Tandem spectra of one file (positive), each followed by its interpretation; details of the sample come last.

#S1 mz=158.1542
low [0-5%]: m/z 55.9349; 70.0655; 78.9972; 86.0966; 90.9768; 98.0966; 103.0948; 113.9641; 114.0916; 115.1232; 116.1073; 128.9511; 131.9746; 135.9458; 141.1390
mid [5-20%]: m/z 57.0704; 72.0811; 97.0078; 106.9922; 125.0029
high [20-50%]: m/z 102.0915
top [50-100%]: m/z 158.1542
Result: Composition C9H20NO+; not identified further. Elutes at 4.1 min.
Assigned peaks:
- 57.0704: C4H9+
- 72.0811: C4H10N+ (loss of C5H10O)
- 98.0966: C6H12N+ (loss of C3H8O)
- 102.0915: C5H12NO+ (loss of C4H8)
- 116.1073: C6H14NO+ (loss of C3H6)
- 158.1542: C9H20NO+ (precursor)

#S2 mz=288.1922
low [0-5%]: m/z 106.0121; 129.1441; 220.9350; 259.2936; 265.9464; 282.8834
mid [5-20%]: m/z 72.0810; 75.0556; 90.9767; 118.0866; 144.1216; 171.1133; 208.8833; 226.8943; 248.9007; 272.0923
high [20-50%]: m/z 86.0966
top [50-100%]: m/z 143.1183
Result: Ion C13H26N3O4+, likely [M+H]+ of C13H25N3O4; structure open. Elutes at 1.9 min.
Chance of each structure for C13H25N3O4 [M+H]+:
- Gly-Ile-Val, CCC(C)C(NC(=O)CN)C(=O)NC(C(=O)O)C(C)C 0.21
- Gly-Leu-Val, CC(C)CC(NC(=O)CN)C(=O)NC(C(=O)O)C(C)C 0.10
- not listed 0.69
Assigned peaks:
- 72.0810: C4H10N+
- 75.0556: C2H7N2O+
- 86.0966: C5H12N+
- 118.0866: C5H12NO2+
- 143.1183: C7H15N2O+
- 171.1133: C8H15N2O2+

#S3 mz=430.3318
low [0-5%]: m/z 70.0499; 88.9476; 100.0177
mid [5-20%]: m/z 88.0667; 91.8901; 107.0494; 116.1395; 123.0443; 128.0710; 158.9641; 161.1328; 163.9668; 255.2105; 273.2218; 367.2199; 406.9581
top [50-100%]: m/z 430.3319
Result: Composition C27H44NO3+; not identified further. Elutes at 3.5 min.
Assigned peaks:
- 107.0494: C7H7O+
- 123.0443: C7H7O2+
- 128.0710: C6H10NO2+
- 161.1328: C12H17+
- 255.2105: C19H27+
- 273.2218: C19H29O+
- 430.3319: C27H44NO3+ (precursor)

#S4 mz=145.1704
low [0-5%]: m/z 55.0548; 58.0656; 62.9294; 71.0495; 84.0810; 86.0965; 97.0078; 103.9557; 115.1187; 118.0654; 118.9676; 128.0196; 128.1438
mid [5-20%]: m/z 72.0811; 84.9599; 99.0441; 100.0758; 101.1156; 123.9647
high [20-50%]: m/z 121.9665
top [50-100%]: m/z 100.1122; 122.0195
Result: Ion C8H21N2+, likely [M+H]+ of C8H20N2; structure open. Likely class: Organonitrogen compounds. Elutes at 2.1 min.
Assigned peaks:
- 72.0811: C4H10N+ (loss of C4H11N)
- 86.0965: C5H12N+ (loss of C3H9N)
- 100.1122: C6H14N+ (loss of C2H7N)

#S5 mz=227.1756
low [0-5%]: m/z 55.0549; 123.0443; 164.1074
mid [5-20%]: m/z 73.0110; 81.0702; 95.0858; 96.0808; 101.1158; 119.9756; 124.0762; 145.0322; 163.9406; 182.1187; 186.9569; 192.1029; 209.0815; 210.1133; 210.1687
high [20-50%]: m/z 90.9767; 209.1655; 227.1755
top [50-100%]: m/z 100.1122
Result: Composition C12H23N2O2+; not identified further. Elutes at 2.5 min.
Assigned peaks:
- 55.0549: C4H7+
- 81.0702: C6H9+
- 95.0858: C7H11+
- 96.0808: C6H10N+
- 100.1122: C6H14N+
- 123.0443: C7H7O2+
- 124.0762: C7H10NO+
- 164.1074: C10H14NO+ (loss of C2H9NO)
- 182.1187: C10H16NO2+ (loss of C2H7N)
- 209.1655: C12H21N2O+ (loss of H2O)
- 227.1755: C12H23N2O2+ (precursor)

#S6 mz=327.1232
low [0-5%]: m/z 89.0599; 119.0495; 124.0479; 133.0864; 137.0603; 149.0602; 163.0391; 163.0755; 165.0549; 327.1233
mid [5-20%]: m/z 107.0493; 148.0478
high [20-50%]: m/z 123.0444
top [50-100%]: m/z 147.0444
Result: Composition C19H19O5+; not identified further. Likely class: Diarylheptanoids. Elutes at 3.4 min.
Assigned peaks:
- 107.0493: C7H7O+
- 123.0444: C7H7O2+
- 147.0444: C9H7O2+
- 163.0391: C9H7O3+
- 327.1233: C19H19O5+ (precursor)

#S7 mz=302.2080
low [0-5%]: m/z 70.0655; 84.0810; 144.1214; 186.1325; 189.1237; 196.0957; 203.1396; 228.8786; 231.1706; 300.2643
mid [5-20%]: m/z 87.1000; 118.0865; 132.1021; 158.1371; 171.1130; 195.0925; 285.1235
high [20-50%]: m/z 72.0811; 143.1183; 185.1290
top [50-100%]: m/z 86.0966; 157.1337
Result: Ion C14H28N3O4+, likely [M+H]+ of C14H27N3O4; structure open. Elutes at 2.2 min.
Assigned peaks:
- 70.0655: C4H8N+
- 72.0811: C4H10N+
- 86.0966: C5H12N+
- 118.0865: C5H12NO2+
- 132.1021: C6H14NO2+
- 143.1183: C7H15N2O+
- 157.1337: C8H17N2O+
- 171.1130: C8H15N2O2+
- 185.1290: C9H17N2O2+
- 189.1237: C8H17N2O3+
- 231.1706: C11H23N2O3+ (loss of C3H5NO)

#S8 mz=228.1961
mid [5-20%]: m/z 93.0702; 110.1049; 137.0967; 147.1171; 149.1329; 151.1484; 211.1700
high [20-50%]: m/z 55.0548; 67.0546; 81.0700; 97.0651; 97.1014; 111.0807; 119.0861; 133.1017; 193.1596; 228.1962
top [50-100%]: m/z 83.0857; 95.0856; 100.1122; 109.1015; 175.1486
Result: Composition C13H26NO2+; not identified further. Elutes at 4.0 min.
Assigned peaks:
- 55.0548: C4H7+
- 67.0546: C5H7+
- 81.0700: C6H9+
- 83.0857: C6H11+
- 93.0702: C7H9+
- 95.0856: C7H11+
- 97.0651: C6H9O+
- 97.1014: C7H13+
- 100.1122: C6H14N+
- 109.1015: C8H13+
- 111.0807: C7H11O+
- 119.0861: C9H11+
- 133.1017: C10H13+ (loss of C3H13NO2)
- 147.1171: C11H15+ (loss of C2H11NO2)
- 149.1329: C11H17+ (loss of C2H9NO2)
- 151.1484: C11H19+ (loss of C2H7NO2)
- 175.1486: C13H19+ (loss of 2 H2O + NH3)
- 193.1596: C13H21O+ (loss of H2O + NH3)
- 211.1700: C13H23O2+ (loss of NH3)
- 228.1962: C13H26NO2+ (precursor)

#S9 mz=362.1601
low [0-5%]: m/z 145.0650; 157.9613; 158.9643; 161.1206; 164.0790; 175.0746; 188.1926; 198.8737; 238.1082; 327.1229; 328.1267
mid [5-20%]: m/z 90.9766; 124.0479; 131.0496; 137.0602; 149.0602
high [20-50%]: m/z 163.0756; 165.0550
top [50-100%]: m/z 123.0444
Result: Composition C19H24NO6+; not identified further. Elutes at 3.4 min.
Assigned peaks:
- 123.0444: C7H7O2+
- 131.0496: C9H7O+
- 137.0602: C8H9O2+
- 149.0602: C9H9O2+
- 163.0756: C10H11O2+
- 165.0550: C9H9O3+
- 327.1229: C19H19O5+ (loss of H2O + NH3)

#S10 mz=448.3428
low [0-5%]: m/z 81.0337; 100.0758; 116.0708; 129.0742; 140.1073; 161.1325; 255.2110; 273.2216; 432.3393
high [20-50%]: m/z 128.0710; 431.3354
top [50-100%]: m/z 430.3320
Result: Composition C27H46NO4+; not identified further. Likely class: Steroids and steroid derivatives. Elutes at 3.5 min.
Assigned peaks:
- 128.0710: C6H10NO2+
- 430.3320: C27H44NO3+ (loss of H2O)

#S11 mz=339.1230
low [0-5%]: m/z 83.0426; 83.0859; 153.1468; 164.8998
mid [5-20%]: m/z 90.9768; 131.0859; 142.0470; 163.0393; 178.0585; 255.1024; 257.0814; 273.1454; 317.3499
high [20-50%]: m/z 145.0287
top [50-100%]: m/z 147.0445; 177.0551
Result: Composition C20H19O5+; not identified further. Likely class: Diarylheptanoids. Elutes at 4.0 min.
Assigned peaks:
- 83.0859: C6H11+
- 131.0859: C10H11+
- 145.0287: C9H5O2+
- 147.0445: C9H7O2+
- 163.0393: C9H7O3+
- 177.0551: C10H9O3+
- 255.1024: C16H15O3+ (loss of C4H4O2)
- 257.0814: C15H13O4+ (loss of C5H6O)

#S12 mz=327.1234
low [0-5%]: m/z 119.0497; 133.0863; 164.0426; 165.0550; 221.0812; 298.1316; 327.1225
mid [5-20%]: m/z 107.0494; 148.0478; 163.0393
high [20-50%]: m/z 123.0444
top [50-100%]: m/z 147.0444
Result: Composition C19H19O5+; not identified further. Likely class: Diarylheptanoids. Elutes at 4.2 min.
Assigned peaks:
- 107.0494: C7H7O+
- 123.0444: C7H7O2+
- 147.0444: C9H7O2+
- 163.0393: C9H7O3+
- 327.1225: C19H19O5+ (precursor)

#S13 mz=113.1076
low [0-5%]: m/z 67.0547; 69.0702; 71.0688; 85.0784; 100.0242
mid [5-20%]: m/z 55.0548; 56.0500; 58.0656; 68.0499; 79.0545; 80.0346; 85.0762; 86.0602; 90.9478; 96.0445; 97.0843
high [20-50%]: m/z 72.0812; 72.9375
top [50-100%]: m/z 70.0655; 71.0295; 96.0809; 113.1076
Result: Composition C6H13N2+; not identified further. Elutes at 4.1 min.
Assigned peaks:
- 55.0548: C4H7+ (loss of C2H6N2)
- 56.0500: C3H6N+ (loss of C3H7N)
- 58.0656: C3H8N+ (loss of C3H5N)
- 68.0499: C4H6N+ (loss of C2H7N)
- 70.0655: C4H8N+ (loss of C2H5N)
- 72.0812: C4H10N+ (loss of C2H3N)
- 85.0762: C4H9N2+ (loss of C2H4)
- 96.0809: C6H10N+ (loss of NH3)
- 113.1076: C6H13N2+ (precursor)

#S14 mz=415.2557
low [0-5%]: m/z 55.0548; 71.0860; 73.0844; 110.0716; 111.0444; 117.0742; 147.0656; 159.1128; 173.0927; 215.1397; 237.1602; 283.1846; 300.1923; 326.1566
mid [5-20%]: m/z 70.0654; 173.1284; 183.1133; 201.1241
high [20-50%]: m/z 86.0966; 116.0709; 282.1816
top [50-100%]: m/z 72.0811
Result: Ion C19H35N4O6+, likely [M+H]+ of C19H34N4O6; structure open. Likely class: Polypeptides. Elutes at 2.2 min.
Chance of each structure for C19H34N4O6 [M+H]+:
- CCC(C)C(N)C(=O)NC(CO)C(=O)NC(C(=O)N1CCCC1C(=O)O)C(C)C (in silico) 0.16
- not listed 0.84
Assigned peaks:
- 70.0654: C4H8N+
- 72.0811: C4H10N+
- 86.0966: C5H12N+
- 116.0709: C5H10NO2+
- 147.0656: C6H11O4+
- 173.1284: C8H17N2O2+
- 183.1133: C9H15N2O2+
- 201.1241: C9H17N2O3+
- 215.1397: C10H19N2O3+
- 282.1816: C14H24N3O3+

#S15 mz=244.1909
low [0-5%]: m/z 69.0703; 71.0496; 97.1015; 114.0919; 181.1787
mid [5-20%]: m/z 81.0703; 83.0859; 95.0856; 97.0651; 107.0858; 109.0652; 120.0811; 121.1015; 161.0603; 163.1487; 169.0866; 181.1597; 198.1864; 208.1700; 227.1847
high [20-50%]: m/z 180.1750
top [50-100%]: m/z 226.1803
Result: Ion C13H26NO3+, likely [M+H]+ of C13H25NO3; structure open. Likely class: Fatty Acyls. Elutes at 4.0 min.
Chance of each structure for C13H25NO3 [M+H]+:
- 13-amino-13-oxotridecanoic acid, NC(=O)CCCCCCCCCCCC(=O)O (in silico) 0.21
- not listed 0.79
Assigned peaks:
- 69.0703: C5H9+
- 71.0496: C4H7O+
- 81.0703: C6H9+
- 83.0859: C6H11+
- 95.0856: C7H11+
- 97.0651: C6H9O+
- 97.1015: C7H13+
- 107.0858: C8H11+
- 109.0652: C7H9O+
- 114.0919: C6H12NO+
- 120.0811: C8H10N+
- 121.1015: C9H13+
- 163.1487: C12H19+ (loss of CH7NO3)
- 180.1750: C12H22N+ (loss of CH2O2 + H2O)
- 181.1597: C12H21O+ (loss of CH5NO2)
- 198.1864: C12H24NO+ (loss of CH2O2)
- 208.1700: C13H22NO+ (loss of 2 H2O)
- 226.1803: C13H24NO2+ (loss of H2O)

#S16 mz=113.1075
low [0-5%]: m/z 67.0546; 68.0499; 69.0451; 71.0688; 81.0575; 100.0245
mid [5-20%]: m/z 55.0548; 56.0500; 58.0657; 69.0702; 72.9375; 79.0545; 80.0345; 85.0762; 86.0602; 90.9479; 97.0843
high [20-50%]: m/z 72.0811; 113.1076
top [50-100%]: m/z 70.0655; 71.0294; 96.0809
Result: Composition C6H13N2+; not identified further. Elutes at 4.5 min.
Assigned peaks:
- 55.0548: C4H7+ (loss of C2H6N2)
- 56.0500: C3H6N+ (loss of C3H7N)
- 58.0657: C3H8N+ (loss of C3H5N)
- 67.0546: C5H7+ (loss of CH6N2)
- 68.0499: C4H6N+ (loss of C2H7N)
- 69.0702: C5H9+ (loss of CH4N2)
- 70.0655: C4H8N+ (loss of C2H5N)
- 72.0811: C4H10N+ (loss of C2H3N)
- 85.0762: C4H9N2+ (loss of C2H4)
- 96.0809: C6H10N+ (loss of NH3)
- 113.1076: C6H13N2+ (precursor)

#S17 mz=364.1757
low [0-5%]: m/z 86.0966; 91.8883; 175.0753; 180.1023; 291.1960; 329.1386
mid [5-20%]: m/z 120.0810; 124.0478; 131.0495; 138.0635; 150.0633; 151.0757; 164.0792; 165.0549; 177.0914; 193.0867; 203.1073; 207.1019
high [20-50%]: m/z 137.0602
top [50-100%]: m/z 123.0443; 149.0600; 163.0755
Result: Ion C19H26NO6+, likely [M+NH4]+ of C19H22O6; structure open. Likely class: Diarylheptanoids. Elutes at 3.2 min.
Chance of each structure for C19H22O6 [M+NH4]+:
- Hirsutanonol, O=C(CCc1ccc(O)c(O)c1)CC(O)CCc1ccc(O)c(O)c1 0.42
- 1,7-bis(3,4-dihydroxyphenyl)-6-hydroxyheptan-3-one, O=C(CCc1ccc(O)c(O)c1)CCC(O)Cc1ccc(O)c(O)c1 0.28
- not listed 0.30
Assigned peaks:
- 123.0443: C7H7O2+
- 131.0495: C9H7O+
- 137.0602: C8H9O2+
- 149.0600: C9H9O2+
- 151.0757: C9H11O2+
- 163.0755: C10H11O2+
- 165.0549: C9H9O3+
- 175.0753: C11H11O2+
- 177.0914: C11H13O2+
- 180.1023: C10H14NO2+
- 193.0867: C11H13O3+
- 203.1073: C13H15O2+
- 207.1019: C12H15O3+
- 329.1386: C19H21O5+ (loss of H2O + NH3)

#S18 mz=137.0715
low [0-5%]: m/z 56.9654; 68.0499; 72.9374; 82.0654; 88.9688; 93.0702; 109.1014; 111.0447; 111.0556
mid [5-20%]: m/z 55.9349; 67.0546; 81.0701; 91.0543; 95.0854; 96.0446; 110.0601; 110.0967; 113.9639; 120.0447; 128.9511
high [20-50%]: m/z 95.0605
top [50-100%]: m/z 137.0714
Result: Composition C7H9N2O+; not identified further. Elutes at 2.0 min.
Assigned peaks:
- 67.0546: C5H7+ (loss of C2H2N2O)
- 68.0499: C4H6N+ (loss of C3H3NO)
- 81.0701: C6H9+ (loss of CN2O)
- 82.0654: C5H8N+ (loss of C2HNO)
- 95.0605: C5H7N2+ (loss of C2H2O)
- 96.0446: C5H6NO+ (loss of C2H3N)
- 110.0601: C6H8NO+ (loss of HCN)
- 111.0556: C5H7N2O+ (loss of C2H2)
- 120.0447: C7H6NO+ (loss of NH3)
- 137.0714: C7H9N2O+ (precursor)

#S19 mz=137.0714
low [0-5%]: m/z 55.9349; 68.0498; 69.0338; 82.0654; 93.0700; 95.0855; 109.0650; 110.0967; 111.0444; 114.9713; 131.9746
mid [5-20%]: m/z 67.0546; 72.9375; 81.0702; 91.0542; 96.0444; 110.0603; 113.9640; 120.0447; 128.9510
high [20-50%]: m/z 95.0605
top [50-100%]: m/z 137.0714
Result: Composition C7H9N2O+; not identified further. Elutes at 1.8 min.
Assigned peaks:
- 67.0546: C5H7+ (loss of C2H2N2O)
- 68.0498: C4H6N+ (loss of C3H3NO)
- 69.0338: C4H5O+ (loss of C3H4N2)
- 81.0702: C6H9+ (loss of CN2O)
- 82.0654: C5H8N+ (loss of C2HNO)
- 95.0605: C5H7N2+ (loss of C2H2O)
- 96.0444: C5H6NO+ (loss of C2H3N)
- 110.0603: C6H8NO+ (loss of HCN)
- 120.0447: C7H6NO+ (loss of NH3)
- 137.0714: C7H9N2O+ (precursor)

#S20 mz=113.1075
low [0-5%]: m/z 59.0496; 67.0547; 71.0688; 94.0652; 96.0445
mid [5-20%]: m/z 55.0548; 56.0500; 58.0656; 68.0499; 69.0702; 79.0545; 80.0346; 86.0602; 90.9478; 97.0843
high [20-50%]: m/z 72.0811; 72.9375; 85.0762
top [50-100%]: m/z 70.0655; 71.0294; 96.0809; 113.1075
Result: Composition C6H13N2+; not identified further. Elutes at 3.7 min.
Assigned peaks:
- 55.0548: C4H7+ (loss of C2H6N2)
- 56.0500: C3H6N+ (loss of C3H7N)
- 58.0656: C3H8N+ (loss of C3H5N)
- 68.0499: C4H6N+ (loss of C2H7N)
- 69.0702: C5H9+ (loss of CH4N2)
- 70.0655: C4H8N+ (loss of C2H5N)
- 72.0811: C4H10N+ (loss of C2H3N)
- 85.0762: C4H9N2+ (loss of C2H4)
- 96.0809: C6H10N+ (loss of NH3)
- 113.1075: C6H13N2+ (precursor)

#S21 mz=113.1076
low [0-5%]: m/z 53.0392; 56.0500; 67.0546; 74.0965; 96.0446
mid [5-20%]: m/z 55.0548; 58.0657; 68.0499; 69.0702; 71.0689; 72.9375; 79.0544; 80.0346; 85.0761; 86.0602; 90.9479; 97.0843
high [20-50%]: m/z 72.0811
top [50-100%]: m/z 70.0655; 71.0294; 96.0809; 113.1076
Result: Composition C6H13N2+; not identified further. Elutes at 4.3 min.
Assigned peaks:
- 55.0548: C4H7+ (loss of C2H6N2)
- 56.0500: C3H6N+ (loss of C3H7N)
- 58.0657: C3H8N+ (loss of C3H5N)
- 68.0499: C4H6N+ (loss of C2H7N)
- 69.0702: C5H9+ (loss of CH4N2)
- 70.0655: C4H8N+ (loss of C2H5N)
- 72.0811: C4H10N+ (loss of C2H3N)
- 85.0761: C4H9N2+ (loss of C2H4)
- 96.0809: C6H10N+ (loss of NH3)
- 113.1076: C6H13N2+ (precursor)

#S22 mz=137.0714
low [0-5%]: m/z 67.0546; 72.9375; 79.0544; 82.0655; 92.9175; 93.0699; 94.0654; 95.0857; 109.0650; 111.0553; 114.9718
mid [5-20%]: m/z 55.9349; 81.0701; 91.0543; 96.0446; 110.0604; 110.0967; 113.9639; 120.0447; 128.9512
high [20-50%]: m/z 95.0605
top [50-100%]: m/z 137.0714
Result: Composition C7H9N2O+; not identified further. Elutes at 2.1 min.
Assigned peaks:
- 67.0546: C5H7+ (loss of C2H2N2O)
- 79.0544: C6H7+ (loss of CH2N2O)
- 81.0701: C6H9+ (loss of CN2O)
- 82.0655: C5H8N+ (loss of C2HNO)
- 94.0654: C6H8N+ (loss of HNCO)
- 95.0605: C5H7N2+ (loss of C2H2O)
- 96.0446: C5H6NO+ (loss of C2H3N)
- 110.0604: C6H8NO+ (loss of HCN)
- 111.0553: C5H7N2O+ (loss of C2H2)
- 120.0447: C7H6NO+ (loss of NH3)
- 137.0714: C7H9N2O+ (precursor)

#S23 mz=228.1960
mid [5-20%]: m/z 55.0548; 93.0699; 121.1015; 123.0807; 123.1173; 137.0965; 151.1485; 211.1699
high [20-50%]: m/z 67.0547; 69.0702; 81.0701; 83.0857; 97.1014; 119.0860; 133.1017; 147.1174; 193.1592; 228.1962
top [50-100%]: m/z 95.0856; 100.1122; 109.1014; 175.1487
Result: Composition C13H26NO2+; not identified further. Elutes at 4.4 min.
Assigned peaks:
- 55.0548: C4H7+
- 67.0547: C5H7+
- 69.0702: C5H9+
- 81.0701: C6H9+
- 83.0857: C6H11+
- 93.0699: C7H9+
- 95.0856: C7H11+
- 97.1014: C7H13+
- 100.1122: C6H14N+
- 109.1014: C8H13+
- 119.0860: C9H11+
- 121.1015: C9H13+
- 123.0807: C8H11O+
- 123.1173: C9H15+
- 133.1017: C10H13+ (loss of C3H13NO2)
- 147.1174: C11H15+ (loss of C2H11NO2)
- 151.1485: C11H19+ (loss of C2H7NO2)
- 175.1487: C13H19+ (loss of 2 H2O + NH3)
- 193.1592: C13H21O+ (loss of H2O + NH3)
- 211.1699: C13H23O2+ (loss of NH3)
- 228.1962: C13H26NO2+ (precursor)

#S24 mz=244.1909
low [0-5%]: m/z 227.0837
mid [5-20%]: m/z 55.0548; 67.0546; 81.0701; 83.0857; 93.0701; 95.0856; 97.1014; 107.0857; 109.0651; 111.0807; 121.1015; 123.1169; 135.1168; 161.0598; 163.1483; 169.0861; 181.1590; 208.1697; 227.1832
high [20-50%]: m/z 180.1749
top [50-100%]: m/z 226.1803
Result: Ion C13H26NO3+, likely [M+H]+ of C13H25NO3; structure open. Likely class: Fatty Acyls. Elutes at 4.4 min.
Chance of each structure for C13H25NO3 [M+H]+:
- 13-amino-13-oxotridecanoic acid, NC(=O)CCCCCCCCCCCC(=O)O (in silico) 0.21
- not listed 0.79
Assigned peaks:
- 55.0548: C4H7+
- 67.0546: C5H7+
- 81.0701: C6H9+
- 83.0857: C6H11+
- 93.0701: C7H9+
- 95.0856: C7H11+
- 97.1014: C7H13+
- 107.0857: C8H11+
- 109.0651: C7H9O+
- 111.0807: C7H11O+
- 121.1015: C9H13+
- 123.1169: C9H15+
- 135.1168: C10H15+
- 163.1483: C12H19+ (loss of CH7NO3)
- 180.1749: C12H22N+ (loss of CH2O2 + H2O)
- 181.1590: C12H21O+ (loss of CH5NO2)
- 208.1697: C13H22NO+ (loss of 2 H2O)
- 226.1803: C13H24NO2+ (loss of H2O)

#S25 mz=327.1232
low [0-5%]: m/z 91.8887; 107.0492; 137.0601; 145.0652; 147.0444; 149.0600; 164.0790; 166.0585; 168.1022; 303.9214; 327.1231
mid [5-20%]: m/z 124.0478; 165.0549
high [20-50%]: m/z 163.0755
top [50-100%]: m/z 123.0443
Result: Composition C19H19O5+; not identified further. Elutes at 3.8 min.
Assigned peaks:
- 123.0443: C7H7O2+
- 137.0601: C8H9O2+
- 149.0600: C9H9O2+
- 163.0755: C10H11O2+
- 165.0549: C9H9O3+
- 327.1231: C19H19O5+ (precursor)

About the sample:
Sample origin: Homo sapiens
Instrument: Q Exactive
Preparation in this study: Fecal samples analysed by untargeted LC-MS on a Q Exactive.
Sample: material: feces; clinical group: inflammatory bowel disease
Dataset: IBD Stool Samples Metabolomics
